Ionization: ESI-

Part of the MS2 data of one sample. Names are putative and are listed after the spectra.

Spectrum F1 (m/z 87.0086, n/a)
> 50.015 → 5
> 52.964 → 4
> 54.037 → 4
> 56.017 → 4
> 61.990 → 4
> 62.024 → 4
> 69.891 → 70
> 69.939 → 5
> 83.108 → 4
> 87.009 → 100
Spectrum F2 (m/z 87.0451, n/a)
> 61.901 → 2
> 67.981 → 2
> 69.034 → 8 "C4H5O- loss of H2O"
> 87.045 → 100 "C4H7O2- (precursor)"
Spectrum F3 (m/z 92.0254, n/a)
> 50.003 → 22 "C3N- loss of CH2N2"
> 64.006 → 3
> 65.014 → 94 "C3HN2- loss of HCN"
> 65.998 → 7
> 92.026 → 100 "C4H2N3- (precursor)"
Spectrum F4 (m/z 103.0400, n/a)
> 57.034 → 100 "C3H5O- loss of CH2O2"
> 59.013 → 21 "C2H3O2- loss of C2H4O"
> 69.911 → 7
> 69.917 → 3
> 69.959 → 15
> 72.082 → 3
> 73.029 → 5 "C3H5O2- loss of CH2O"
> 81.035 → 3
> 101.024 → 3
> 103.040 → 70 "C4H7O3- (precursor)"
Spectrum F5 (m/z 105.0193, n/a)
> 59.013 → 15 "C2H3O2- loss of CH2O2"
> 72.993 → 14 "C2HO3- loss of CH4O"
> 75.008 → 72 "C2H3O3- loss of CH2O"
> 105.019 → 100 "C3H5O4- (precursor)"
Spectrum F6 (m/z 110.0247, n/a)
> 66.034 → 16 "C4H4N- loss of CO2"
> 68.014 → 6 "C3H2NO- loss of C2H2O"
> 69.039 → 45
> 69.907 → 16
> 69.990 → 10
> 70.073 → 13
> 82.030 → 100 "C4H4NO- loss of CO"
> 88.094 → 3
> 97.937 → 3
> 110.025 → 72 "C5H4NO2- (precursor)"
Spectrum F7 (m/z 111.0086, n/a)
> 67.019 → 100 "C4H3O- loss of CO2"
> 70.877 → 5
> 84.067 → 3
> 111.009 → 96 "C5H3O3- (precursor)"
Spectrum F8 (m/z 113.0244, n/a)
> 57.034 → 17 "C3H5O- loss of C2O2"
> 60.012 → 4
> 65.051 → 3
> 70.088 → 3
> 84.021 → 5
> 85.029 → 100 "C4H5O2- loss of CO"
> 113.024 → 10 "C5H5O3- (precursor)"
Spectrum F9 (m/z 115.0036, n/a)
> 56.058 → 2
> 69.911 → 18
> 71.013 → 100 "C3H3O2- loss of CO2"
> 71.090 → 6
> 74.025 → 6
> 75.005 → 2
> 97.931 → 6
> 99.926 → 5
Spectrum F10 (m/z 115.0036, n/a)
> 69.988 → 4
> 71.013 → 100 "C3H3O2- loss of CO2"
> 97.931 → 2
> 99.926 → 2
> 115.004 → 3 "C4H3O4- (precursor)"
Spectrum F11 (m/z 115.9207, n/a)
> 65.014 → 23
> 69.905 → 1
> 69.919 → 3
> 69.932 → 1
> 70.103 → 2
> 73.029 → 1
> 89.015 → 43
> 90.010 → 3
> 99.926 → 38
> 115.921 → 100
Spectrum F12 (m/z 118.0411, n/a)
> 50.003 → 12 "C3N- loss of C3H4N2"
> 64.019 → 100 "C4H2N- loss of C2H2N2"
> 66.009 → 53
> 70.888 → 4
> 77.014 → 21 "C4HN2- loss of C2H3N"
> 90.010 → 3
> 91.030 → 17 "C5H3N2- loss of HCN"
> 100.926 → 24
> 101.924 → 5
> 118.041 → 48 "C6H4N3- (precursor)"
Spectrum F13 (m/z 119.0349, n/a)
> 59.013 → 7 "C2H3O2- loss of C2H4O2"
> 61.988 → 26
> 69.976 → 5
> 70.951 → 2
> 72.993 → 50 "C2HO3- loss of C2H6O"
> 73.029 → 3
> 75.008 → 100 "C2H3O3- loss of C2H4O"
> 113.901 → 2
> 119.035 → 71 "C4H7O4- (precursor)"
Spectrum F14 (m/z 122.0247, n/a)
> 61.988 → 25
> 68.014 → 30 "C3H2NO- loss of C3H2O"
> 94.030 → 100 "C5H4NO- loss of CO"
> 122.024 → 33 "C6H4NO2- (precursor)"
Spectrum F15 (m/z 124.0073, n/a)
> 79.957 → 100
> 94.981 → 42 "CH3O3S- loss of CH3N"
> 106.981 → 13 "C2H3O3S- loss of NH3"
> 124.007 → 44 "C2H6NO3S- (precursor)"
Spectrum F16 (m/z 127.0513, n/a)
> 67.030 → 9 "C3H3N2- loss of C2H4O2"
> 69.917 → 5
> 81.953 → 19
> 82.029 → 26 "C4H4NO- loss of CH3NO"
> 84.045 → 21 "C4H6NO- loss of HNCO"
> 95.044 → 5
> 96.976 → 7
> 99.056 → 4 "C4H7N2O- loss of CO"
> 109.041 → 32 "C5H5N2O- loss of H2O"
> 127.051 → 100 "C5H7N2O2- (precursor)"
Spectrum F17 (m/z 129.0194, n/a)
> 61.988 → 49
> 64.026 → 6
> 69.956 → 39
> 85.030 → 100 "C4H5O2- loss of CO2"
> 101.024 → 17 "C4H5O3- loss of CO"
> 125.068 → 5
> 129.019 → 8 "C5H5O4- (precursor)"
Spectrum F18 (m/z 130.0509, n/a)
> 60.042 → 4
> 61.040 → 3
> 61.988 → 100
> 62.093 → 4
> 69.095 → 4
> 69.940 → 48
> 76.089 → 5
> 86.061 → 11 "C4H8NO- loss of CO2"
> 88.107 → 3
Spectrum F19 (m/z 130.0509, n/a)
> 61.988 → 22
> 74.024 → 3
> 88.040 → 100 "C3H6NO2- loss of C2H2O"
Spectrum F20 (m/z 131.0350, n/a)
> 69.034 → 24 "C4H5O- loss of CH2O3"
> 69.925 → 20
> 87.045 → 100 "C4H7O2- loss of CO2"
> 88.048 → 9

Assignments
F1 (87.0086): No confident match or formula.
F2 (87.0451): Ion C4H7O2-, likely [M-H]- of C4H8O2; structure open. Confidence 0.98.
Candidates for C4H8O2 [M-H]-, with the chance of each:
  isobutanoate, CC(C)C(=O)O 33%
  1-Hydroxybutan-2-one, CCC(=O)CO 4%
  other 63%
F3 (92.0254): Ion C4H2N3-, likely [M-H]- of C4H3N3; structure open. Confidence 0.97.
F4 (103.0400): The ion is C4H7O3-. Confidence 1.00.
F5 (105.0193): The ion is C3H5O4-. Likely class: Organooxygen compounds.
F6 (110.0247): Ion C5H4NO2-, likely [M-H]- of C5H5NO2; structure open.
Candidates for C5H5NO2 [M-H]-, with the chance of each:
  2,3-Dihydroxypyridine, Oc1cccnc1O 33%
  3,4-dihydroxypyridine, Oc1ccncc1O 8%
  2,5-Dihydroxypyridine, Oc1ccc(O)nc1 8%
  other 51%
F7 (111.0086): Ion C5H3O3-, likely [M-H]- of C5H4O3; structure open. Confidence 0.92.
Candidates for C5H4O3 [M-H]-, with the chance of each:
  3-Furoic acid, O=C(O)c1ccoc1 16%
  2-Furoic acid, O=C(O)c1ccco1 13%
  5-oxo-2H-furan-3-carbaldehyde, O=CC1=CC(=O)OC1 4%
  Itaconic anhydride, C=C1CC(=O)OC1=O 4%
  other 63%
F8 (113.0244): Ion C5H5O3-, likely [M-H]- of C5H6O3; structure open.
Candidates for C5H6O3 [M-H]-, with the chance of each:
  CC1=C(O)C(=O)CO1 37%
  2-hydroxypent-2-enedial, O=CCC=C(O)C=O 12%
  2-hydroxy-5-methylfuran-3-one, CC1=CC(=O)C(O)O1 4%
  other 47%
F9 (115.0036): Ion C4H3O4-, likely [M-H]- of C4H4O4; structure open.
Candidates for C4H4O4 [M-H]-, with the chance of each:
  Fumaric acid, O=C(O)C=CC(=O)O 31%
  3-hydroxy-4-oxobut-2-enoic acid, O=CC(O)=CC(=O)O 7%
  2-oxooxetane-3-carboxylic acid, O=C(O)C1COC1=O 3%
  other 59%
F10 (115.0036): Ion C4H3O4-, likely [M-H]- of C4H4O4; structure open.
Candidates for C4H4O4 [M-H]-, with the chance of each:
  Fumaric acid, O=C(O)C=CC(=O)O 16%
  3-hydroxy-4-oxobut-2-enoic acid, O=CC(O)=CC(=O)O 3%
  other 81%
F11 (115.9207): No annotation.
F12 (118.0411): Ion C6H4N3-, likely [M-H]- of C6H5N3; structure open. Confidence 0.89.
F13 (119.0349): The ion is C4H7O4-. Likely class: Organooxygen compounds. Confidence 1.00.
F14 (122.0247): The ion is C6H4NO2-. Confidence 0.99.
F15 (124.0073): Taurine, NCCS(=O)(=O)O; C2H7NO3S, [M-H]-. No standard was run. Likely class: Organic sulfonic acids and derivatives. Confidence 0.92.
Candidates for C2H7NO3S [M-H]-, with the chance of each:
  Taurine, NCCS(=O)(=O)O 92%
  other 8%
F16 (127.0513): The ion is C5H7N2O2-.
F17 (129.0194): The ion is C5H5O4-. Confidence 1.00.
F18 (130.0509): The ion is C5H8NO3-. Confidence 0.95.
F19 (130.0509): The ion is C5H8NO3-. Likely class: Carboxylic acids and derivatives.
F20 (131.0350): Ion C5H7O4-, likely [M-H]- of C5H8O4; structure open. Confidence 0.95.
Candidates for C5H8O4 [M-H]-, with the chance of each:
  2-hydroxy-2-methyl-3-oxobutanoic acid, CC(=O)C(C)(O)C(=O)O 14%
  Glutaric acid, O=C(O)CCCC(=O)O 9%
  Methylsuccinic acid, CC(CC(=O)O)C(=O)O 7%
  Dimethylmalonic acid, CC(C)(C(=O)O)C(=O)O 6%
  other 64%
